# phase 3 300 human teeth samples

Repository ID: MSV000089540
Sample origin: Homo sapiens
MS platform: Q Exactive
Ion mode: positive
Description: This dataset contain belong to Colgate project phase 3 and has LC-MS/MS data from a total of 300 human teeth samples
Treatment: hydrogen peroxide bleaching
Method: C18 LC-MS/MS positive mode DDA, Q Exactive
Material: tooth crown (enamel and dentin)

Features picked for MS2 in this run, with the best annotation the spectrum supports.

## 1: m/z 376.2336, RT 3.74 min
267.1579 13
199.0969 15 C10H15O4+
169.0862 21 C9H13O3+
165.0907 14 C10H13O2+
157.0862 14 C8H13O3+
153.0920 12 C9H13O2+
141.0918 14 C8H13O2+
137.0962 22 C9H13O+
125.0600 18 C7H9O2+
123.0807 54
121.1015 20 C9H13+
115.0758 44 C6H11O2+
113.0598 18 C6H9O2+
111.0806 20 C7H11O+
111.0444 15 C6H7O2+
109.1014 14 C8H13+
109.0650 26 C7H9O+
101.0599 29 C5H9O2+
99.0443 100 C5H7O2+
97.0649 81 C6H9O+
95.0856 20 C7H11+
85.0287 13 C4H5O2+
Call: Ion C18H34NO7+, likely [M+NH4]+ of C18H30O7; structure open.

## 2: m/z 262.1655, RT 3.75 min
244.1334 12
227.1272 12
169.0862 100 C9H13O3+ (loss of C3H11NO2)
161.0711 9
149.0966 9 C10H13O+
127.0756 27 C7H11O2+
123.0808 19
121.1014 14 C9H13+
120.0810 15
115.0755 10 C6H11O2+
113.0599 17 C6H9O2+
111.0805 13 C7H11O+
111.0448 10 C6H7O2+
109.0652 39 C7H9O+
101.0600 61 C5H9O2+
99.0805 35 C6H11O+
97.0650 34 C6H9O+
85.0650 15 C5H9O+
81.0703 9 C6H9+
69.0702 11 C5H9+
59.0497 13 C3H7O+
57.0340 12 C3H5O+
Call: Ion C12H24NO5+, likely [M+NH4]+ of C12H20O5; structure open.

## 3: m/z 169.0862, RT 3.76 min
169.0876 24 C9H13O3+ precursor
151.0753 8 C9H11O2+ (loss of H2O)
141.0914 4 C8H13O2+ (loss of CO)
128.0200 5
127.0758 18 C7H11O2+ (loss of C2H2O)
123.1172 4
123.0806 50
111.0443 27 C6H7O2+ (loss of C3H6O)
110.0683 6
109.1017 6
109.0651 100 C7H9O+ (loss of C2H4O2)
86.9560 4
81.0701 34 C6H9+ (loss of C3H4O3)
69.0340 6 C4H5O+
64.0010 3
61.9686 3
Call: Composition C9H13O3+; not identified further.

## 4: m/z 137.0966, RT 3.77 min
137.0966 100 C9H13O+ precursor
122.0731 6 C8H10O+•
109.1015 14 C8H13+ (loss of CO)
95.0858 29 C7H11+ (loss of C2H2O)
91.0544 13 C7H7+ (loss of C2H6O)
81.0700 14 C6H9+ (loss of C3H4O)
67.0546 13 C5H7+ (loss of C4H6O)
Call: Composition C9H13O+; not identified further.
Structure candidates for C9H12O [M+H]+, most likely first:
  5% 4-Ethyl-2-methylphenol, CCc1ccc(O)c(C)c1
  4% 2-Ethyl-6-methylphenol, CCc1cccc(C)c1O
  4% Cc1ccc(C(C)O)cc1
  3% 2-Ethyl-4-methylphenol, CCc1cc(C)ccc1O
  84% none of these

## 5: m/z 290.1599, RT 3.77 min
227.1273 13
195.1383 9 C12H19O2+ (loss of CH5NO4)
169.0865 100 C9H13O3+
167.1067 17 C10H15O2+
139.1120 20 C9H15O+
127.0758 29 C7H11O2+
123.1169 12 C9H15+
123.0809 24
121.1016 11 C9H13+
115.0758 11 C6H11O2+
113.0601 17 C6H9O2+
111.0809 8 C7H11O+
111.0442 17 C6H7O2+
109.1011 9 C8H13+
109.0649 20 C7H9O+
107.0855 12 C8H11+
101.0599 24 C5H9O2+
99.0806 11 C6H11O+
99.0443 22 C5H7O2+
97.0649 21 C6H9O+
95.0856 15 C7H11+
55.0547 9 C4H7+
Call: Ion C13H24NO6+, likely [M+NH4]+ of C13H20O6; structure open.

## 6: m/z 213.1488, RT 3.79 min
195.1384 100 C12H19O2+ (loss of H2O)
177.1277 78 C12H17O+ (loss of 2 H2O)
167.1433 61 C11H19O+ (loss of CH2O2)
159.1170 22 C12H15+ (loss of 3 H2O)
155.1071 14 C9H15O2+ (loss of C3H6O)
153.0915 19 C9H13O2+ (loss of C3H8O)
149.1328 61 C11H17+ (loss of CH2O2 + H2O)
139.1118 14 C9H15O+ (loss of C3H6O2)
137.0965 60 C9H13O+ (loss of C3H8O2)
135.1173 19 C10H15+ (loss of C2H6O3)
121.1015 82 C9H13+ (loss of C3H8O3)
119.0859 19 C9H11+ (loss of C3H10O3)
115.0756 20 C6H11O2+ (loss of C6H10O)
111.0805 25 C7H11O+
109.1014 37 C8H13+
109.0650 39 C7H9O+
107.0858 46 C8H11+
99.0443 20 C5H7O2+
97.0650 20 C6H9O+
95.0857 22 C7H11+
93.0701 19 C7H9+
57.0340 27 C3H5O+
Call: Ion C12H21O3+, likely [M+H]+ of C12H20O3; structure open.

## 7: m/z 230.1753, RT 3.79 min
213.1494 15 C12H21O3+ (loss of NH3)
196.1412 7
195.1386 100 C12H19O2+ (loss of H2O + NH3)
177.1280 31 C12H17O+ (loss of 2 H2O + NH3)
167.1433 35 C11H19O+ (loss of CH5NO2)
159.1170 6 C12H15+ (loss of H9NO3)
155.0709 3
151.0867 6
149.1325 16 C11H17+ (loss of CH7NO3)
137.0968 10 C9H13O+ (loss of C3H11NO2)
123.0804 6
121.1015 21 C9H13+
119.0856 3
111.0806 5 C7H11O+
109.1014 7 C8H13+
109.0651 5 C7H9O+
107.0857 5 C8H11+
101.0600 3
95.0858 3
91.0544 8 C7H7+
85.0649 4
57.0340 6 C3H5O+
Call: Ion C12H24NO3+, likely [M+NH4]+ of C12H20O3; structure open. Likely class: Lactones.

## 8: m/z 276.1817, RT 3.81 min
233.1655 6
217.1357 7
186.1136 8 C9H16NO3+ (loss of C4H10O2)
178.1238 6 C11H16NO+ (loss of C2H10O4)
169.0867 8
165.0910 9 C10H13O2+
155.1066 8 C9H15O2+
143.0713 9 C7H11O3+
137.0955 7 C9H13O+
131.0498 7 C9H7O+
125.0599 16 C7H9O2+
123.0809 29
116.0793 7
115.0756 91 C6H11O2+
109.0649 15 C7H9O+
107.9667 23
105.0701 10 C8H9+
101.0601 15 C5H9O2+
97.0650 100 C6H9O+
73.0653 8 C4H9O+
69.0703 8 C5H9+
57.0340 16 C3H5O+
Call: Ion C13H26NO5+, likely [M+NH4]+ of C13H22O5; structure open.

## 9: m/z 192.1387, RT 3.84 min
192.1386 100 C12H18NO+ precursor
175.1117 3 C12H15O+ (loss of NH3)
151.1119 4 C10H15O+ (loss of C2H3N)
150.1280 11 C10H16N+ (loss of C2H2O)
147.1171 4 C11H15+ (loss of CH3NO)
136.0762 6 C8H10NO+ (loss of C4H8)
135.0805 2 C9H11O+ (loss of C3H7N)
133.1014 7 C10H13+ (loss of C2H5NO)
128.0195 4
119.0856 3 C9H11+ (loss of C3H7NO)
110.0092 3
107.9669 6
107.0857 3 C8H11+ (loss of C4H7NO)
105.0696 4 C8H9+ (loss of C4H9NO)
98.0602 3 C5H8NO+ (loss of C7H10)
97.0650 2 C6H9O+ (loss of C6H9N)
91.0544 6 C7H7+
73.0284 2
72.0808 2 C4H10N+
67.0801 2
59.0496 6 C3H7O+
Call: Composition C12H18NO+; not identified further.

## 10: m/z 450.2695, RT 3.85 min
169.0864 32 C9H13O3+
141.0916 10 C8H13O2+
137.0965 17 C9H13O+
123.0807 58
121.1017 11 C9H13+
115.0758 30 C6H11O2+
113.0598 40 C6H9O2+
111.0805 21 C7H11O+
109.1014 12 C8H13+
109.0652 36 C7H9O+
101.0600 28 C5H9O2+
99.0802 10 C6H11O+
99.0442 71 C5H7O2+
97.0650 100 C6H9O+
95.0856 34 C7H11+
81.0702 13 C6H9+
71.0496 15 C4H7O+
70.0656 10
69.0702 14 C5H9+
59.0497 15 C3H7O+
57.0340 13 C3H5O+
55.0548 16 C4H7+
Call: Ion C21H40NO9+, likely [M+NH4]+ of C21H36O9; structure open.

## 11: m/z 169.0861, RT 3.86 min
169.0860 17 C9H13O3+ precursor
151.0755 6 C9H11O2+ (loss of H2O)
146.0304 7
141.0911 4
128.0196 7
127.0758 15 C7H11O2+ (loss of C2H2O)
123.1176 3
123.0808 35
111.0806 3
111.0443 25 C6H7O2+ (loss of C3H6O)
109.1013 4
109.0651 100 C7H9O+ (loss of C2H4O2)
99.0807 6 C6H11O+ (loss of C3H2O2)
95.0856 6 C7H11+ (loss of C2H2O3)
85.0654 4
81.0702 32 C6H9+ (loss of C3H4O3)
69.0339 4 C4H5O+
Call: Composition C9H13O3+; not identified further.

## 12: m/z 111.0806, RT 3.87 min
111.0807 100 C7H11O+ precursor
105.0032 5
100.0243 6
93.0700 24 C7H9+ (loss of H2O)
92.9046 3
91.0542 6
87.0041 8
86.9928 8
83.0858 5 C6H11+ (loss of CO)
81.0702 6 C6H9+ (loss of CH2O)
79.0544 3 C6H7+ (loss of CH4O)
69.9834 3
68.9823 3
68.0498 3
55.0548 16 C4H7+ (loss of C3H4O)
55.0184 4 C3H3O+ (loss of C4H8)
Call: Composition C7H11O+; not identified further.

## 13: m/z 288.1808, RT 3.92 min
228.2328 87
227.1286 15 C12H19O4+ (loss of C2H7NO)
226.1800 23 C13H24NO2+ (loss of CH2O3)
209.1174 7 C12H17O3+ (loss of C2H9NO2)
185.1179 7 C10H17O3+
169.0864 100 C9H13O3+
167.1070 20 C10H15O2+
157.1223 8 C9H17O2+
139.1124 16 C9H15O+
127.0758 33 C7H11O2+
123.0807 21
121.1016 13 C9H13+
113.0600 11 C6H9O2+
111.0443 11 C6H7O2+
109.1014 11 C8H13+
109.0651 11 C7H9O+
101.0600 30 C5H9O2+
99.0808 9 C6H11O+
99.0441 18 C5H7O2+
97.0649 19 C6H9O+
95.0858 18 C7H11+
91.8906 12
Call: Composition C14H26NO5+; not identified further.

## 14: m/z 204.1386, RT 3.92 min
204.1387 100 C13H18NO+ precursor
169.0861 9
162.1280 4 C11H16N+ (loss of C2H2O)
141.0916 3
131.0859 2 C10H11+ (loss of C3H7NO)
123.0809 2
109.0653 14 C7H9O+ (loss of C6H9N)
105.0700 6 C8H9+ (loss of C5H9NO)
87.0439 5
81.0702 3 C6H9+
72.0812 37 C4H10N+
Call: Composition C13H18NO+; not identified further.

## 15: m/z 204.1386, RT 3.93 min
204.1388 100 C13H18NO+ precursor
188.1072 5 C12H14NO+ (loss of CH4)
169.0863 12
162.1287 6 C11H16N+ (loss of C2H2O)
159.1170 4 C12H15+ (loss of CH3NO)
145.1012 4 C11H13+ (loss of C2H5NO)
138.0921 5 C8H12NO+ (loss of C5H6)
109.0651 19 C7H9O+ (loss of C6H9N)
105.0700 12 C8H9+ (loss of C5H9NO)
91.0543 5 C7H7+
87.0443 16
82.0291 3 C4H4NO+
81.0704 3 C6H9+
72.9914 4
72.0812 29 C4H10N+
61.9518 3
Call: Composition C13H18NO+; not identified further.

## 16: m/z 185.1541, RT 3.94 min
167.1436 15 C11H19O+ (loss of H2O)
158.9999 5
157.9076 5
149.1327 12 C11H17+ (loss of 2 H2O)
127.1119 5 C8H15O+ (loss of C3H6O)
124.1205 6
123.1171 100 C9H15+ (loss of C2H6O2)
121.1017 8 C9H13+ (loss of C2H8O2)
117.9797 5
114.9567 8
109.1013 19 C8H13+ (loss of C3H8O2)
107.0858 15 C8H11+ (loss of C3H10O2)
97.0649 5 C6H9O+ (loss of C5H12O)
95.0856 6 C7H11+ (loss of C4H10O2)
86.9622 5
85.0650 18 C5H9O+
84.9600 9
83.0858 17 C6H11+
81.0701 5 C6H9+
69.0703 12 C5H9+
61.0289 6 C2H5O2+
Call: Composition C11H21O2+; not identified further.

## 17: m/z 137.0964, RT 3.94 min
137.0967 100 C9H13O+ precursor
122.0728 9 C8H10O+•
109.1015 18 C8H13+ (loss of CO)
109.0651 5 C7H9O+ (loss of C2H4)
95.0858 37 C7H11+ (loss of C2H2O)
94.0654 5
81.0702 10 C6H9+ (loss of C3H4O)
67.0547 13 C5H7+ (loss of C4H6O)
Call: Composition C9H13O+; not identified further.

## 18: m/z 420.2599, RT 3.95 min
169.0865 17 C9H13O3+
139.0760 13 C8H11O2+
137.0963 16 C9H13O+
125.0598 12 C7H9O2+
123.0810 39
121.1017 16 C9H13+
115.0757 24 C6H11O2+
113.0598 35 C6H9O2+
111.0808 31 C7H11O+
109.0648 20 C7H9O+
101.0599 23 C5H9O2+
99.0808 13 C6H11O+
99.0442 46 C5H7O2+
97.0650 100 C6H9O+
95.0857 21 C7H11+
95.0493 14 C6H7O+
93.0702 16 C7H9+
81.0701 11 C6H9+
79.0546 11 C6H7+
74.0968 16
59.0495 14 C3H7O+
55.0548 13 C4H7+
Call: Ion C20H38NO8+, likely [M+NH4]+ of C20H34O8; structure open.

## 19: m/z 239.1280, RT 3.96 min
164.0791 16
163.0757 63 C10H11O2+ (loss of C3H8O2)
123.0808 8
106.0371 14
105.0338 100 C7H5O+
59.0497 10 C3H7O+
Call: Ion C13H19O4+, likely [M+H]+ of C13H18O4; structure open.
Structure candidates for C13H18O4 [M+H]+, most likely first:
  14% 2-[2-(2-methoxyethoxy)ethoxy]-1-phenylethanone, COCCOCCOCC(=O)c1ccccc1
  9% 1-(2-hydroxypropoxy)propan-2-yl benzoate, CC(O)COCC(C)OC(=O)c1ccccc1
  77% none of these

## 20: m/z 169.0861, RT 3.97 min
169.0863 29 C9H13O3+ precursor
151.1120 7
151.0760 7 C9H11O2+ (loss of H2O)
146.0303 5
141.0914 5 C8H13O2+ (loss of CO)
128.0194 4
127.0757 20 C7H11O2+ (loss of C2H2O)
123.1172 9
123.0806 46
111.0813 4 C7H11O+ (loss of C2H2O2)
111.0444 33 C6H7O2+ (loss of C3H6O)
109.1012 5
109.0651 100 C7H9O+ (loss of C2H4O2)
102.9270 3
99.0804 8 C6H11O+ (loss of C3H2O2)
95.0855 7 C7H11+ (loss of C2H2O3)
93.0702 3
91.8900 6
85.0648 5 C5H9O+ (loss of C4H4O2)
81.0701 31 C6H9+ (loss of C3H4O3)
69.0338 6 C4H5O+
Call: Composition C9H13O3+; not identified further.
